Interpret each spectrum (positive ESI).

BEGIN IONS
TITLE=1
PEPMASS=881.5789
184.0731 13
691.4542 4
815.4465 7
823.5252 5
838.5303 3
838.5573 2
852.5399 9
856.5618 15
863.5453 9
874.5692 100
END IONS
No confident match or formula. Observed at 3.0 min.

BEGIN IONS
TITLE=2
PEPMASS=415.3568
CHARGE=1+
135.1173 9 C10H15+
141.0905 8 C8H13O2+
147.1159 8 C11H15+
149.1333 11 C11H17+
159.1173 10 C12H15+
161.1318 11 C12H17+
163.1481 10 C12H19+
379.3389 10
397.3450 28 C28H45O+ loss of H2O
415.3568 100 C28H47O2+ precursor
END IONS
The ion is C28H47O2+. Observed at 4.3 min.

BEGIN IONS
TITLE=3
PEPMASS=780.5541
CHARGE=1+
184.0733 57
399.2532 8 C25H35O4+
417.2649 4
540.2727 6 C27H43NO8P+
621.4874 4
639.4938 9
744.4988 4
756.5554 100
762.5036 22
774.5607 92
END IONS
Fragments are those of a phosphatidylcholine. Mass fits PC 36:5, C44H78NO8P, as [M+H]+. Sum composition; the individual chains are not resolved. Observed at 4.4 min.

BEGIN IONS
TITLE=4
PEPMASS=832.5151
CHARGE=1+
184.0724 7
361.2733 6 C23H37O3+
633.5099 2
647.5036 69
691.5250 2
772.5497 2
773.4736 2
774.5610 28
814.5762 5
832.5224 100 C46H75NO10P+ precursor
END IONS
[M+H]+ of PS 40:8, C46H74NO10P (rule-based lipid annotation). Only the total of carbons and double bonds is known. Observed at 4.8 min.

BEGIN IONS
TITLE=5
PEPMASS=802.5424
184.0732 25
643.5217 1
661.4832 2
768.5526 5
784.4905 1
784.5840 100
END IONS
No confident match or formula. Observed at 5.1 min.

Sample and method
Source: Rattus norvegicus
Preparation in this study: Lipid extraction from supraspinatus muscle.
Material: supraspinatus muscle
Health: rotator cuff tear
Time: 0 days after surgery
Setting: left shoulder
Dataset: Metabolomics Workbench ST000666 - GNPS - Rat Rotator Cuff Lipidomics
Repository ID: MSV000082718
